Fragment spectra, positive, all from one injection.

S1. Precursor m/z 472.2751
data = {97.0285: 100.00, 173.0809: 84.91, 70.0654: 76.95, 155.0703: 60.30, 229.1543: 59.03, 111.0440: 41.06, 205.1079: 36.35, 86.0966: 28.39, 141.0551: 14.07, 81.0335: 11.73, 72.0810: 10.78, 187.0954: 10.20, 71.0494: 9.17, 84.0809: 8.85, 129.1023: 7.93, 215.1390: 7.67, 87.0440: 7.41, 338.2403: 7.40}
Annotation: Ion formula C20H42NO11+; adduct and structure open. Likely class: Organooxygen compounds. RT 1.7 min.
Peaks: 205.1079 C9H17O5+ | 173.0809 C8H13O4+ | 155.0703 C8H11O3+ | 141.0551 C7H9O3+ | 111.0440 C6H7O2+ | 97.0285 C5H5O2+ | 87.0440 C4H7O2+ | 81.0335 C5H5O+ | 71.0494 C4H7O+

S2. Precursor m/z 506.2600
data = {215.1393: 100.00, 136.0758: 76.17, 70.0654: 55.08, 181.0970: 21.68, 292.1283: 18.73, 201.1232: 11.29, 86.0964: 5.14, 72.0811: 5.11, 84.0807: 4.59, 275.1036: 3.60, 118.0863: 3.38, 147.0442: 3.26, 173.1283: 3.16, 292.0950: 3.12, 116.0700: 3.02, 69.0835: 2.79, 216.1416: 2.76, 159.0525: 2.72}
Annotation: Likely formula C24H35N5O7 ([M+H]+, ion C24H36N5O7+). RT 1.7 min.
Peaks: 292.1283 C14H18N3O4+ | 215.1393 C10H19N2O3+ | 201.1232 C9H17N2O3+ | 181.0970 C9H13N2O2+ | 136.0758 C8H10NO+ | 86.0964 C5H12N+ | 84.0807 C5H10N+ | 72.0811 C4H10N+ | 70.0654 C4H8N+
Structure candidates for C24H35N5O7 [M+H]+, most likely first: CC(C)C(NC(=O)C1CCCN1C(=O)C(CCC(N)=O)NC(=O)C(N)Cc1ccc(O)cc1)C(=O)O (in silico): 0.20 | CC(C)C(NC(=O)C(CCC(N)=O)NC(=O)C(N)Cc1ccc(O)cc1)C(=O)N1CCCC1C(=O)O: 0.04 | other: 0.76

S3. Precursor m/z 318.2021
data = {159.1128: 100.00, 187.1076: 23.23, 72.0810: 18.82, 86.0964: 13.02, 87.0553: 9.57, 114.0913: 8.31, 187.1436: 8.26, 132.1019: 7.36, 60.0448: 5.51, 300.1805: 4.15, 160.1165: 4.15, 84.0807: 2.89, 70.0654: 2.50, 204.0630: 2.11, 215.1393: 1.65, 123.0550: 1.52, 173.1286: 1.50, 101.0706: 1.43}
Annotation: Likely formula C14H27N3O5 ([M+H]+, ion C14H28N3O5+). Likely class: Carboxylic acids and derivatives. RT 1.7 min.
Peaks: 187.1436 C9H19N2O2+ (loss of C5H9NO3) | 187.1076 C8H15N2O3+ (loss of C6H13NO2) | 159.1128 C7H15N2O2+ (loss of C7H13NO3) | 132.1019 C6H14NO2+ (loss of C8H14N2O3) | 114.0913 C6H12NO+ | 87.0553 C3H7N2O+ | 86.0964 C5H12N+ | 72.0810 C4H10N+ | 60.0448 C2H6NO+
Structure candidates for C14H27N3O5 [M+H]+, most likely first: Ser-Val-Leu, CC(C)CC(NC(=O)C(NC(=O)C(N)CO)C(C)C)C(=O)O: 0.15 | Ser-Val-Ile, CCC(C)C(NC(=O)C(NC(=O)C(N)CO)C(C)C)C(=O)O: 0.12 | other: 0.73

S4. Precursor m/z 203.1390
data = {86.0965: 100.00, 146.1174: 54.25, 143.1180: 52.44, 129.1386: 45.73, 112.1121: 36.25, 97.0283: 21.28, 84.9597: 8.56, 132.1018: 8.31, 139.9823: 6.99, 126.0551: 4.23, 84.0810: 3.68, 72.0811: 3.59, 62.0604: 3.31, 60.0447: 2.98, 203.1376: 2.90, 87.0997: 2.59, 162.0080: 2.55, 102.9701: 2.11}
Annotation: Ion formula C9H19N2O3+; adduct and structure open. RT 1.8 min.
Peaks: 203.1376 C9H19N2O3+ precursor | 146.1174 C7H16NO2+ (loss of C2H3NO) | 143.1180 C7H15N2O+ (loss of C2H4O2) | 132.1018 C6H14NO2+ (loss of C3H5NO) | 129.1386 C7H17N2+ (loss of C2H2O3) | 126.0551 C6H8NO2+ (loss of C3H11NO) | 112.1121 C7H14N+ (loss of C2H5NO3) | 97.0283 C5H5O2+ (loss of C4H14N2O) | 86.0965 C5H12N+ (loss of C4H7NO3)

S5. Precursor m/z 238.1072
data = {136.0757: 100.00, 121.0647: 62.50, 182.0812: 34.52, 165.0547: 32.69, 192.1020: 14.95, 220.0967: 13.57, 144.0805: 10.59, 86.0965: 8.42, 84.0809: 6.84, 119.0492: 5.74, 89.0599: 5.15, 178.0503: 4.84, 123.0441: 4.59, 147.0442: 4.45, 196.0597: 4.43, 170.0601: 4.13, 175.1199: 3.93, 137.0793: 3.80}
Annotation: Level 3: C12H15NO4 | [M+H]+ | N(C(=O)CC)C(Cc1ccc(O)cc1)C(=O)O or isomer. RT 1.8 min.
Peaks: 220.0967 C12H14NO3+ (loss of H2O) | 192.1020 C11H14NO2+ (loss of CH2O2) | 182.0812 C9H12NO3+ (loss of C3H4O) | 165.0547 C9H9O3+ (loss of C3H7NO) | 147.0442 C9H7O2+ (loss of C3H9NO2) | 136.0757 C8H10NO+ (loss of C4H6O3) | 123.0441 C7H7O2+ (loss of C5H9NO2) | 121.0647 C8H9O+ (loss of C4H7NO3) | 119.0492 C8H7O+ (loss of C4H9NO3) | 89.0599 C4H9O2+ (loss of C8H7NO2) | 86.0965 C5H12N+ (loss of C7H4O4)

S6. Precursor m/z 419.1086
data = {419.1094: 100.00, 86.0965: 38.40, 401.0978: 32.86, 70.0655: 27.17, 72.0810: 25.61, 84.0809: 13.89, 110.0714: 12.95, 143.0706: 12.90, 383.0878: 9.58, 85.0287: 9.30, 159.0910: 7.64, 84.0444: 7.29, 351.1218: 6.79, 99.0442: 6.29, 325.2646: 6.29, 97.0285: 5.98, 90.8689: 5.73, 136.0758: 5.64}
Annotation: Formula only (level 4): C19H18N2O9, [M+H]+. RT 1.8 min.
Peaks: 419.1094 C19H19N2O9+ precursor | 401.0978 C19H17N2O8+ (loss of H2O) | 383.0878 C19H15N2O7+ (loss of 2 H2O) | 159.0910 C10H11N2+ | 143.0706 C7H11O3+ | 136.0758 C8H10NO+ | 99.0442 C5H7O2+ | 97.0285 C5H5O2+ | 86.0965 C5H12N+ | 85.0287 C4H5O2+ | 84.0809 C5H10N+ | 84.0444 C4H6NO+ | 72.0810 C4H10N+ | 70.0655 C4H8N+

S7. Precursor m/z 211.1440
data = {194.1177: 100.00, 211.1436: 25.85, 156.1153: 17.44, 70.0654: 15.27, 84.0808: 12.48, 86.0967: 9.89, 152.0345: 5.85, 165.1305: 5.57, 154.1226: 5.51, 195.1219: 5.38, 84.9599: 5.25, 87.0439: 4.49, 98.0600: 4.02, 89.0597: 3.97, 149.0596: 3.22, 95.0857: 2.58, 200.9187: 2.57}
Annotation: Likely formula C11H15NO2 ([M+NH4]+, ion C11H19N2O2+). RT 1.8 min.
Peaks: 211.1436 C11H19N2O2+ precursor | 194.1177 C11H16NO2+ (loss of NH3) | 154.1226 C9H16NO+ (loss of C2H3NO) | 98.0600 C5H8NO+ (loss of C6H11NO) | 87.0439 C4H7O2+ (loss of C7H12N2) | 86.0967 C5H12N+ (loss of C6H7NO2) | 84.0808 C5H10N+ (loss of C6H9NO2) | 70.0654 C4H8N+ (loss of C7H11NO2)
Structure candidates for C11H15NO2 [M+NH4]+, most likely first: CN(C)CC1COc2ccccc2O1: 0.13 | n-methylsalsolinol, CC1c2cc(O)c(O)cc2CCN1C: 0.06 | other: 0.81

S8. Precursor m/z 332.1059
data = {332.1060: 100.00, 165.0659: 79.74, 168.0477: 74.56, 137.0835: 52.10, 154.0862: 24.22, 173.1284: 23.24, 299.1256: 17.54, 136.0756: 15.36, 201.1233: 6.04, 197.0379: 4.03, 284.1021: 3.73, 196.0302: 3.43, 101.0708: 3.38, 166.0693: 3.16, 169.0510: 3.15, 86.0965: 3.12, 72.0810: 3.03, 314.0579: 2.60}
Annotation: Likely formula C16H17N3O3S ([M+H]+, ion C16H18N3O3S+). Likely class: Benzimidazoles. RT 1.8 min.
Peaks: 332.1060 C16H18N3O3S+ precursor | 299.1256 C16H17N3O3+• | 284.1021 C15H14N3O3+ (loss of CH4S) | 197.0379 C8H9N2O2S+ (loss of C8H9NO) | 168.0477 C8H10NOS+ (loss of C8H8N2O2) | 165.0659 C8H9N2O2+ (loss of C8H9NOS) | 154.0862 C8H12NO2+ (loss of C8H6N2OS) | 137.0835 C8H11NO+• | 136.0756 C8H10NO+ (loss of C8H8N2O2S) | 101.0708 C4H9N2O+
Structure candidates for C16H17N3O3S [M+H]+, most likely first: COc1ccc2nc(SCc3[nH]cc(C)c(=O)c3C)[nH]c2c1O (in silico): 0.11 | other: 0.89

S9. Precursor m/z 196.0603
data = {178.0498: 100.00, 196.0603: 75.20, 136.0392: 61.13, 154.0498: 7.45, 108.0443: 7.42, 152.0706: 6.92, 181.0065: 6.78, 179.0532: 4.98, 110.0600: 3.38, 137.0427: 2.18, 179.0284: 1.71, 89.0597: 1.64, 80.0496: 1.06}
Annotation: Likely formula C9H9NO4 ([M+H]+, ion C9H10NO4+). RT 1.8 min.
Peaks: 196.0603 C9H10NO4+ precursor | 178.0498 C9H8NO3+ (loss of H2O) | 154.0498 C7H8NO3+ (loss of C2H2O) | 152.0706 C8H10NO2+ (loss of CO2) | 136.0392 C7H6NO2+ (loss of C2H4O2) | 108.0443 C6H6NO+ (loss of C3H4O3)

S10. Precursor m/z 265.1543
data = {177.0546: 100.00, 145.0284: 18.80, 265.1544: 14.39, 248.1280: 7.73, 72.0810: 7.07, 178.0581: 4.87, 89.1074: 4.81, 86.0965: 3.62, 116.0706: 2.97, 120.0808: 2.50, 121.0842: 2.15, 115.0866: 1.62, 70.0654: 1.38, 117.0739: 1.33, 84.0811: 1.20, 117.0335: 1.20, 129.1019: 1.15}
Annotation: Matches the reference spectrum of Feruloylputrescine. Formula C14H20N2O3, ion [M+H]+, structure COc1cc(C=CC(=O)NCCCCN)ccc1O. RT 1.8 min.
Peaks: 265.1544 C14H21N2O3+ precursor | 248.1280 C14H18NO3+ (loss of NH3) | 177.0546 C10H9O3+ feruloyl acylium | 145.0284 C9H5O2+ (loss of C5H16N2O) | 117.0335 C8H5O+ (loss of C6H16N2O2) | 115.0866 C5H11N2O+ (piece *C(=O)NCCCCN) | 89.1074 C4H13N2+ (piece *NCCCCN) | 72.0810 C4H10N+ (piece *CCCCN)

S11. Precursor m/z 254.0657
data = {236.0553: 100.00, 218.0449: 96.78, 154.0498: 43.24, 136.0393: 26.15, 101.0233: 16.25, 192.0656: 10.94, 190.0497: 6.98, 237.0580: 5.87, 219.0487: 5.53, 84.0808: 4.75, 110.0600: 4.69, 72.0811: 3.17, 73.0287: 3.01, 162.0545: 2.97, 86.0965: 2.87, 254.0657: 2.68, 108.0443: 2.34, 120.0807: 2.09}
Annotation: Likely formula C11H11NO6 ([M+H]+, ion C11H12NO6+). Likely class: Benzene and substituted derivatives. RT 1.8 min.
Peaks: 254.0657 C11H12NO6+ precursor | 236.0553 C11H10NO5+ (loss of H2O) | 218.0449 C11H8NO4+ (loss of 2 H2O) | 192.0656 C10H10NO3+ (loss of CH2O3) | 190.0497 C10H8NO3+ (loss of CH2O2 + H2O) | 154.0498 C7H8NO3+ (loss of C4H4O3) | 136.0393 C7H6NO2+ (loss of C4H6O4) | 110.0600 C6H8NO+ (loss of C5H4O5) | 101.0233 C4H5O3+ (loss of C7H7NO3)
Structure candidates for C11H11NO6 [M+H]+, most likely first: 5-(3-carboxypropanoylamino)-2-hydroxybenzoic acid, O=C(O)CCC(=O)Nc1ccc(O)c(C(=O)O)c1: 0.49 | 4-(3-carboxypropanoylamino)-2-hydroxybenzoic acid, O=C(O)CCC(=O)Nc1ccc(C(=O)O)c(O)c1: 0.12 | other: 0.39

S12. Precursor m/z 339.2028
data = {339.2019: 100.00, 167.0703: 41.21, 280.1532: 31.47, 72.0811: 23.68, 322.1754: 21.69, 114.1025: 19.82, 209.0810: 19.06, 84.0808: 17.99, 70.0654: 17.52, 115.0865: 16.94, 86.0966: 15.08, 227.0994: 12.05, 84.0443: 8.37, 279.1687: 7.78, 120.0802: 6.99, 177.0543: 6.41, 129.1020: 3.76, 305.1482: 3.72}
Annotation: Likely formula C16H26N4O4 ([M+H]+, ion C16H27N4O4+). RT 1.9 min.
Peaks: 339.2019 C16H27N4O4+ precursor | 322.1754 C16H24N3O4+ (loss of NH3) | 280.1532 C13H20N4O3+• | 209.0810 C11H13O4+ (loss of C5H14N4) | 177.0543 C10H9O3+ (loss of C6H18N4O) | 167.0703 C9H11O3+ (loss of C7H16N4O) | 129.1020 C6H13N2O+ | 120.0802 C8H10N+ | 115.0865 C5H11N2O+ | 114.1025 C5H12N3+ | 86.0966 C5H12N+ | 84.0808 C5H10N+ | 84.0443 C4H6NO+ | 72.0811 C4H10N+ | 70.0654 C4H8N+
Structure candidates for C16H26N4O4 [M+H]+, most likely first: COc1cc(CCC(=O)NCCCCN=C(N)N)cc(OC)c1O (in silico): 0.12 | other: 0.88

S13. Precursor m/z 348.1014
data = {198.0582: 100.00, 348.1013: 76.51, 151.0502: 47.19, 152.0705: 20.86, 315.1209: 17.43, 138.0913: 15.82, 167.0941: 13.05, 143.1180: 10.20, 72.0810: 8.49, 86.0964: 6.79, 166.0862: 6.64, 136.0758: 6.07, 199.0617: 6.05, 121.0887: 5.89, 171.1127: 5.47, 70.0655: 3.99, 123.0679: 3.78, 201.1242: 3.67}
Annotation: Likely formula C16H17N3O4S ([M+H]+, ion C16H18N3O4S+). Likely class: Benzimidazoles. RT 1.9 min.
Peaks: 348.1013 C16H18N3O4S+ precursor | 315.1209 C16H17N3O4+• | 198.0582 C9H12NO2S+ (loss of C7H6N2O2) | 167.0941 C9H13NO2+• | 166.0862 C9H12NO2+ (loss of C7H6N2O2S) | 152.0705 C8H10NO2+ (loss of C8H8N2O2S) | 151.0502 C7H7N2O2+ (loss of C9H11NO2S) | 138.0913 C8H12NO+ | 136.0758 C8H10NO+ | 86.0964 C5H12N+ | 72.0810 C4H10N+

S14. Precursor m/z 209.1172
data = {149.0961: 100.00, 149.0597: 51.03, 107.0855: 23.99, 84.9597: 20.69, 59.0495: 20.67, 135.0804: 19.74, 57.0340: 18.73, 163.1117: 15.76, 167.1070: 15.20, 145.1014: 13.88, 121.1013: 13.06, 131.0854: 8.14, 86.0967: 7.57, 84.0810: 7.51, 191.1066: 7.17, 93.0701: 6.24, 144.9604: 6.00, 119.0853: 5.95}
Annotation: Ion formula C12H17O3+; adduct and structure open. RT 1.9 min.
Peaks: 191.1066 C12H15O2+ (loss of H2O) | 167.1070 C10H15O2+ (loss of C2H2O) | 163.1117 C11H15O+ (loss of CH2O2) | 149.0961 C10H13O+ (loss of C2H4O2) | 149.0597 C9H9O2+ (loss of C3H8O) | 145.1014 C11H13+ (loss of CH2O2 + H2O) | 135.0804 C9H11O+ (loss of C3H6O2) | 131.0854 C10H11+ (loss of C2H6O3) | 121.1013 C9H13+ (loss of C3H4O3) | 119.0853 C9H11+ (loss of C3H6O3) | 107.0855 C8H11+ (loss of C4H6O3) | 93.0701 C7H9+ (loss of C5H8O3) | 59.0495 C3H7O+ (loss of C9H10O2) | 57.0340 C3H5O+ (loss of C9H12O2)

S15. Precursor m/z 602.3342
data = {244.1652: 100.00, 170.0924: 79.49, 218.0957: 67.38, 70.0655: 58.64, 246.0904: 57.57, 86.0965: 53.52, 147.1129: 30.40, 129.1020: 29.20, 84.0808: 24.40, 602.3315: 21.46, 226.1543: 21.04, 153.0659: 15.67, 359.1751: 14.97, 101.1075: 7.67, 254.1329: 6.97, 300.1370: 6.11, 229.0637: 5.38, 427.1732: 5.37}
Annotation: Likely formula C26H47N7O7S ([M+H]+, ion C26H48N7O7S+). Likely class: Polypeptides. RT 1.9 min.
Peaks: 602.3315 C26H48N7O7S+ precursor | 359.1751 C15H27N4O4S+ | 254.1329 C12H20N3OS+ | 244.1652 C11H22N3O3+ | 229.0637 C9H13N2O3S+ | 226.1543 C11H20N3O2+ | 170.0924 C7H12N3O2+ | 153.0659 C7H9N2O2+ | 147.1129 C6H15N2O2+ | 129.1020 C6H13N2O+ | 101.1075 C5H13N2+ | 86.0965 C5H12N+ | 84.0808 C5H10N+ | 70.0655 C4H8N+

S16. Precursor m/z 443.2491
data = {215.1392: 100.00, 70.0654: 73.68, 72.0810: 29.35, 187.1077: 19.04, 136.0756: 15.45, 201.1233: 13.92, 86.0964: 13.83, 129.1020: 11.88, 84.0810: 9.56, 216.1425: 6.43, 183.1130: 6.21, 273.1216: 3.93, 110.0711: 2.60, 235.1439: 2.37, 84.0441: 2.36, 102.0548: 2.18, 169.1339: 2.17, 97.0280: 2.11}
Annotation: Likely formula C20H34N4O7 ([M+H]+, ion C20H35N4O7+). RT 2.0 min.
Peaks: 215.1392 C10H19N2O3+ | 201.1233 C9H17N2O3+ | 187.1077 C8H15N2O3+ | 183.1130 C9H15N2O2+ | 136.0756 C8H10NO+ | 129.1020 C6H13N2O+ | 86.0964 C5H12N+ | 84.0810 C5H10N+ | 72.0810 C4H10N+ | 70.0654 C4H8N+

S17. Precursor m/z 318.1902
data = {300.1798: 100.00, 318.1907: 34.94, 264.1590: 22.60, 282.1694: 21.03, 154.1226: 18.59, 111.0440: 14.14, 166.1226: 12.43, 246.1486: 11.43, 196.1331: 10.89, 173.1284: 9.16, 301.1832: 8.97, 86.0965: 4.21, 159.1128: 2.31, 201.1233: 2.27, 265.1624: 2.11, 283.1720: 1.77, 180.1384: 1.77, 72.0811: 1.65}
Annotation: Likely formula C15H27NO6 ([M+H]+, ion C15H28NO6+). RT 2.0 min.
Peaks: 318.1907 C15H28NO6+ precursor | 300.1798 C15H26NO5+ (loss of H2O) | 282.1694 C15H24NO4+ (loss of 2 H2O) | 264.1590 C15H22NO3+ (loss of 3 H2O) | 246.1486 C15H20NO2+ (loss of H8O4) | 196.1331 C11H18NO2+ (loss of C4H10O4) | 166.1226 C10H16NO+ (loss of C5H12O5) | 154.1226 C9H16NO+ (loss of C6H12O5) | 111.0440 C6H7O2+ | 86.0965 C5H12N+

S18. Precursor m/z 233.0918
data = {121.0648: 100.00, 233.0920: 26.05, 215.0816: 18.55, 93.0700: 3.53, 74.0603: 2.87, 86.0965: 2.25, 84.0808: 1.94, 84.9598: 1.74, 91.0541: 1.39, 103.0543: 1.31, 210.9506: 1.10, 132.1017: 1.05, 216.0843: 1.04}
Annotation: Likely formula C12H12N2O3 ([M+H]+, ion C12H13N2O3+). RT 2.0 min.
Peaks: 233.0920 C12H13N2O3+ precursor | 215.0816 C12H11N2O2+ (loss of H2O) | 121.0648 C8H9O+ (loss of C4H4N2O2)
Structure candidates for C12H12N2O3 [M+H]+, most likely first: 1-[2-(4-hydroxyphenyl)ethyl]imidazole-4-carboxylic acid, O=C(O)c1cn(CCc2ccc(O)cc2)cn1: 0.15 | 1-[2-(4-hydroxyphenyl)ethylamino]pyrrole-2,5-dione, O=C1C=CC(=O)N1NCCc1ccc(O)cc1: 0.05 | N-[2-(4-hydroxyphenyl)ethyl]-1,2-oxazole-3-carboxamide, O=C(NCCc1ccc(O)cc1)c1ccon1: 0.04 | other: 0.76

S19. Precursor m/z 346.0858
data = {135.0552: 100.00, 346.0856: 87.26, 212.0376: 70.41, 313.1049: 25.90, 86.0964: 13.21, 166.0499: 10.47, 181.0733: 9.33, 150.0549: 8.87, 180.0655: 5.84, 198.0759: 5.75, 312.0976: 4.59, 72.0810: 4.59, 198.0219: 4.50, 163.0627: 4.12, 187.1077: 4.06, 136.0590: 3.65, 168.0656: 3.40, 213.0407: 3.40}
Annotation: Likely formula C16H15N3O4S ([M+H]+, ion C16H16N3O4S+). RT 2.0 min.
Peaks: 346.0856 C16H16N3O4S+ precursor | 313.1049 C16H15N3O4+• | 312.0976 C16H14N3O4+ (loss of H2S) | 212.0376 C9H10NO3S+ (loss of C7H6N2O) | 198.0759 C9H12NO4+ (loss of C7H4N2S) | 198.0219 C8H8NO3S+ (loss of C8H8N2O) | 180.0655 C9H10NO3+ (loss of C7H6N2OS) | 166.0499 C8H8NO3+ (loss of C8H8N2OS) | 150.0549 C8H8NO2+ (loss of C8H8N2O2S) | 135.0552 C7H7N2O+ | 72.0810 C4H10N+
Structure candidates for C16H15N3O4S [M+H]+, most likely first: COc1c(C(=O)O)cnc(CSc2nc3ccc(O)cc3[nH]2)c1C (in silico): 0.19 | other: 0.81

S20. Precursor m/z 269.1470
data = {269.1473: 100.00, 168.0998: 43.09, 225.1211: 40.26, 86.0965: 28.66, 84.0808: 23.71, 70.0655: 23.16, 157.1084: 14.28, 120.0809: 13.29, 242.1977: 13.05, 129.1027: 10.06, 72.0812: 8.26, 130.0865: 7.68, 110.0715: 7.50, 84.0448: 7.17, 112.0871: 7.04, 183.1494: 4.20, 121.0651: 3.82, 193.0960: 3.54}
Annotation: Likely formula C11H22N2O4 ([M+Na]+, ion C11H22N2NaO4+). Likely class: Carboxylic acids and derivatives. RT 2.0 min.
Peaks: 269.1473 C11H22N2NaO4+ precursor | 225.1211 C9H18N2NaO3+ (loss of C2H4O) | 183.1494 C10H19N2O+ (loss of CH3NaO3) | 168.0998 C7H15NNaO2+ (loss of C4H7NO2) | 130.0865 C6H12NO2+ (loss of C5H10NNaO2) | 129.1027 C6H13N2O+ (loss of C5H9NaO3) | 121.0651 C8H9O+ (loss of C3H13N2NaO3) | 120.0809 C8H10N+ (loss of C3H12NNaO4) | 86.0965 C5H12N+ (loss of C6H10NNaO4) | 84.0808 C5H10N+ (loss of C6H12NNaO4) | 84.0448 C4H6NO+ (loss of C7H16NNaO3) | 72.0812 C4H10N+ (loss of C7H12NNaO4) | 70.0655 C4H8N+ (loss of C7H14NNaO4)

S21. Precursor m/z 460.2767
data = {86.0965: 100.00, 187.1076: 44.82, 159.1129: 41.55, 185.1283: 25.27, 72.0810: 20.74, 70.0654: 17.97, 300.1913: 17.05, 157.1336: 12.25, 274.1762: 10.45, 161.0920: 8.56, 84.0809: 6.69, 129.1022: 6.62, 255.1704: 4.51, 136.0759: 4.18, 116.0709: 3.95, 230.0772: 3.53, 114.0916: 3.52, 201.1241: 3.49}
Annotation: Likely formula C20H37N5O7 ([M+H]+, ion C20H38N5O7+). Likely class: Carboxylic acids and derivatives. RT 2.1 min.
Peaks: 300.1913 C14H26N3O4+ (loss of C6H12N2O3) | 274.1762 C12H24N3O4+ (loss of C8H14N2O3) | 255.1704 C13H23N2O3+ | 187.1076 C8H15N2O3+ | 185.1283 C9H17N2O2+ | 161.0920 C6H13N2O3+ | 159.1129 C7H15N2O2+ | 157.1336 C8H17N2O+ | 136.0759 C8H10NO+ | 129.1022 C6H13N2O+ | 86.0965 C5H12N+ | 84.0809 C5H10N+ | 72.0810 C4H10N+ | 70.0654 C4H8N+
Structure candidates for C20H37N5O7 [M+H]+, most likely first: CCC(C)C(NC(=O)C(NC(=O)C(N)CO)C(C)C)C(=O)NC(C)C(=O)NC(C)C(=O)O (in silico): 0.11 | other: 0.89

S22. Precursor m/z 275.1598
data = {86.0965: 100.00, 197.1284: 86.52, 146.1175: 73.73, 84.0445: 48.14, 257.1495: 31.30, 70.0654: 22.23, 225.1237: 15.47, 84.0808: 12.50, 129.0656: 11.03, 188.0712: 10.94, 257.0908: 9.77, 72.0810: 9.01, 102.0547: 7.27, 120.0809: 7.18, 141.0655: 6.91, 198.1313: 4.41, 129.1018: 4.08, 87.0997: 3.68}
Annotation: Likely formula C12H22N2O5 ([M+H]+, ion C12H23N2O5+). Likely class: Carboxylic acids and derivatives. RT 2.1 min.
Peaks: 257.1495 C12H21N2O4+ (loss of H2O) | 225.1237 C11H17N2O3+ (loss of CH6O2) | 197.1284 C10H17N2O2+ (loss of C2H6O3) | 146.1175 C7H16NO2+ (loss of C5H7NO3) | 141.0655 C6H9N2O2+ (loss of C6H14O3) | 129.1018 C6H13N2O+ (loss of C6H10O4) | 129.0656 C5H9N2O2+ (loss of C7H14O3) | 120.0809 C8H10N+ (loss of C4H13NO5) | 102.0547 C4H8NO2+ (loss of C8H15NO3) | 86.0965 C5H12N+ (loss of C7H11NO5) | 84.0808 C5H10N+ (loss of C7H13NO5) | 84.0445 C4H6NO+ (loss of C8H17NO4) | 72.0810 C4H10N+ | 70.0654 C4H8N+
Structure candidates for C12H22N2O5 [M+H]+, most likely first: COC(=O)C(CC(C)C)NC(=O)C(N)CCC(=O)O (in silico): 0.18 | other: 0.82

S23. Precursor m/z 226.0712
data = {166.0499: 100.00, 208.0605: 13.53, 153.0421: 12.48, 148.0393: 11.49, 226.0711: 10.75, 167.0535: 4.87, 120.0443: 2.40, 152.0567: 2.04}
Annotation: Likely formula C10H11NO5 ([M+H]+, ion C10H12NO5+). Likely class: Carboxylic acids and derivatives. RT 2.1 min.
Peaks: 226.0711 C10H12NO5+ precursor | 208.0605 C10H10NO4+ (loss of H2O) | 166.0499 C8H8NO3+ (loss of C2H4O2) | 153.0421 C7H7NO3+• | 148.0393 C8H6NO2+ (loss of C2H6O3)
Structure candidates for C10H11NO5 [M+H]+, most likely first: O=C(O)CCNc1cc(C(=O)O)ccc1O (in silico): 0.20 | other: 0.80

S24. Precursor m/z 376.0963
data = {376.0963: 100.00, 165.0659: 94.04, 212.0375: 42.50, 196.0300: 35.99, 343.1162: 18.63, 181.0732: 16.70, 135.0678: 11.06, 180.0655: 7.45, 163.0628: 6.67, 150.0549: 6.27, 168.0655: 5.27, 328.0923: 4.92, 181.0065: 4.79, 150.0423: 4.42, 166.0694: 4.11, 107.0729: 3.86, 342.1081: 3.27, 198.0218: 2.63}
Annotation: Likely formula C17H17N3O5S ([M+H]+, ion C17H18N3O5S+). Likely class: Benzimidazoles. RT 2.2 min.
Peaks: 376.0963 C17H18N3O5S+ precursor | 343.1162 C17H17N3O5+• | 328.0923 C16H14N3O5+ (loss of CH4S) | 212.0375 C9H10NO3S+ (loss of C8H8N2O2) | 181.0732 C9H11NO3+• | 181.0065 C7H5N2O2S+ (loss of C10H13NO3) | 180.0655 C9H10NO3+ (loss of C8H8N2O2S) | 168.0655 C8H10NO3+ | 165.0659 C8H9N2O2+ | 150.0549 C8H8NO2+ | 135.0678 C8H9NO+•

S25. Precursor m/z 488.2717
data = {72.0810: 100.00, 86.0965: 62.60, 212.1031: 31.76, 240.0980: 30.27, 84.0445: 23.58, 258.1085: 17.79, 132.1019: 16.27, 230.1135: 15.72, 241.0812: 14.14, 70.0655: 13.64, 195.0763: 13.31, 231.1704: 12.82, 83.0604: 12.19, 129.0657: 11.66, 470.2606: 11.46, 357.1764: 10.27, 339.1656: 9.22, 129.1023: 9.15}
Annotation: Likely formula C21H37N5O8 ([M+H]+, ion C21H38N5O8+). RT 2.2 min.
Peaks: 470.2606 C21H36N5O7+ (loss of H2O) | 357.1764 C15H25N4O6+ (loss of C6H13NO2) | 339.1656 C15H23N4O5+ (loss of C6H15NO3) | 258.1085 C10H16N3O5+ | 241.0812 C10H13N2O5+ | 240.0980 C10H14N3O4+ | 231.1704 C11H23N2O3+ | 230.1135 C9H16N3O4+ | 212.1031 C9H14N3O3+ | 195.0763 C9H11N2O3+ | 132.1019 C6H14NO2+ | 129.1023 C6H13N2O+ | 129.0657 C5H9N2O2+ | 86.0965 C5H12N+ | 84.0445 C4H6NO+ | 83.0604 C4H7N2+ | 72.0810 C4H10N+ | 70.0655 C4H8N+

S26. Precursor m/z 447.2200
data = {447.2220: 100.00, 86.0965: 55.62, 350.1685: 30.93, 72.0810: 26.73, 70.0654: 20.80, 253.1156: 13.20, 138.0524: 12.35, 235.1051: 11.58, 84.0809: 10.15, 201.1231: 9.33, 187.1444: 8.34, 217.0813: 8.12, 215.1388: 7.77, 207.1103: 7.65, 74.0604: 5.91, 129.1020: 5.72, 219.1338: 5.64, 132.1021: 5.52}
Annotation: Likely formula C20H32N4O6 ([M+Na]+, ion C20H32N4NaO6+). RT 2.2 min.
Peaks: 447.2220 C20H32N4NaO6+ precursor | 350.1685 C15H25N3NaO5+ (loss of C5H7NO) | 253.1156 C10H18N2NaO4+ (loss of C10H14N2O2) | 235.1051 C10H16N2NaO3+ | 219.1338 C9H19N2O4+ | 217.0813 C8H13N2O5+ | 215.1388 C10H19N2O3+ | 207.1103 C9H16N2NaO2+ | 201.1231 C9H17N2O3+ | 187.1444 C9H19N2O2+ | 138.0524 C5H9NNaO2+ | 132.1021 C6H14NO2+ | 129.1020 C6H13N2O+ | 86.0965 C5H12N+ | 84.0809 C5H10N+ | 74.0604 C3H8NO+ | 72.0810 C4H10N+ | 70.0654 C4H8N+
Structure candidates for C20H32N4O6 [M+Na]+, most likely first: CC(=O)NC(C)C(=O)NC(C(=O)N1CCCC1C(=O)N1CCCC1C(=O)O)C(C)C (in silico): 0.11 | other: 0.89

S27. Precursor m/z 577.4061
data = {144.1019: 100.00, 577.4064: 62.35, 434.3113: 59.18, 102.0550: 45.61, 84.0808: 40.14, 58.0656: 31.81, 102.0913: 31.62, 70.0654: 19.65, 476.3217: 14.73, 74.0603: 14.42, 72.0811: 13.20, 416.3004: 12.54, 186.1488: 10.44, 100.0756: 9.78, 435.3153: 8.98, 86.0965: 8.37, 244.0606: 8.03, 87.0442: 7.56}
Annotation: Likely formula C29H56N2O9 ([M+H]+, ion C29H57N2O9+). Likely class: Organooxygen compounds. RT 2.3 min.
Peaks: 577.4064 C29H57N2O9+ precursor | 476.3217 C24H46NO8+ (loss of C5H11NO) | 434.3113 C22H44NO7+ (loss of C7H13NO2) | 416.3004 C22H42NO6+ (loss of C7H15NO3) | 244.0606 C13H10NO4+ | 186.1488 C10H20NO2+ | 144.1019 C7H14NO2+ | 102.0913 C5H12NO+ | 102.0550 C4H8NO2+ | 100.0756 C5H10NO+ | 87.0442 C4H7O2+ | 86.0965 C5H12N+ | 84.0808 C5H10N+ | 74.0603 C3H8NO+ | 72.0811 C4H10N+ | 70.0654 C4H8N+ | 58.0656 C3H8N+
Structure candidates for C29H56N2O9 [M+H]+, most likely first: CCC1OC(=O)C(C)C(O)C(C)C(OC2OC(C)CC(NC)C2O)C(C)(O)CC(C)CN(C)C(C)C(O)C1(C)O: 0.08 | CCC1OC(=O)C(C)C(OC2CC(NC)C(O)C(C)O2)C(C)C(O)C(C)(O)CC(C)CN(C)C(C)C(O)C1(C)O: 0.05 | other: 0.87

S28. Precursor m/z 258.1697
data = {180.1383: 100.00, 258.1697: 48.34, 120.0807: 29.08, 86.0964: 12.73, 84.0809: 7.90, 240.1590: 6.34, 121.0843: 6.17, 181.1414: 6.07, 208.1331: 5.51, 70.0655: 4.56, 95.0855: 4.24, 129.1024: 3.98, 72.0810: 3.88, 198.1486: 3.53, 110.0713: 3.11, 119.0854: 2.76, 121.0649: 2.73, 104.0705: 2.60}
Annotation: Likely formula C13H23NO4 ([M+H]+, ion C13H24NO4+). Likely class: Carboxylic acids and derivatives. RT 2.3 min.
Peaks: 258.1697 C13H24NO4+ precursor | 240.1590 C13H22NO3+ (loss of H2O) | 208.1331 C12H18NO2+ (loss of CH6O2) | 180.1383 C11H18NO+ (loss of C2H6O3) | 120.0807 C8H10N+ (loss of C5H14O4) | 95.0855 C7H11+ (loss of C6H13NO4) | 86.0964 C5H12N+ (loss of C8H12O4) | 84.0809 C5H10N+ (loss of C8H14O4) | 70.0655 C4H8N+ (loss of C9H16O4)
Structure candidates for C13H23NO4 [M+H]+, most likely first: COC(=O)C(C)NCC1(CC(=O)O)CCCCC1 (in silico): 0.19 | other: 0.81

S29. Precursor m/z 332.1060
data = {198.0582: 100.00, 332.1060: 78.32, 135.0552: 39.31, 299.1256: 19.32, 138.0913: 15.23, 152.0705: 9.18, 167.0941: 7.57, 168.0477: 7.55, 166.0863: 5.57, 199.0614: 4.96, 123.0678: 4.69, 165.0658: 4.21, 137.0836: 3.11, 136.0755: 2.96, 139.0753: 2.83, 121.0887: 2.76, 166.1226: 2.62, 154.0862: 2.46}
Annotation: Likely formula C16H17N3O3S ([M+H]+, ion C16H18N3O3S+). RT 2.3 min.
Peaks: 332.1060 C16H18N3O3S+ precursor | 299.1256 C16H17N3O3+• | 198.0582 C9H12NO2S+ (loss of C7H6N2O) | 168.0477 C8H10NOS+ (loss of C8H8N2O2) | 166.0863 C9H12NO2+ (loss of C7H6N2OS) | 165.0658 C8H9N2O2+ (loss of C8H9NOS) | 152.0705 C8H10NO2+ (loss of C8H8N2OS) | 138.0913 C8H12NO+ (loss of C8H6N2O2S) | 135.0552 C7H7N2O+ (loss of C9H11NO2S)
Structure candidates for C16H17N3O3S [M+H]+, most likely first: COc1c(CO)cnc(CSc2nc3ccc(O)cc3[nH]2)c1C (in silico): 0.15 | COc1c(C)cnc(CSc2nc3ccc(O)cc3[nH]2)c1OC: 0.08 | other: 0.77

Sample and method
Organism: Homo sapiens
MS platform: Q Exactive
Study design: Human stool samples from people with inflammatory bowel disease were analysed by untargeted LC-MS/MS in positive mode. The set includes solvent blanks, washes, standard mixes and a QC.
Preparation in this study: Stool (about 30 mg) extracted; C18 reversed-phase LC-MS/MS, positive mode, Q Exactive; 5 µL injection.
Material: feces
Method: C18 reversed-phase, positive mode, Q Exactive
Clinical group: inflammatory bowel disease
Study: SEED - Hyperbaric
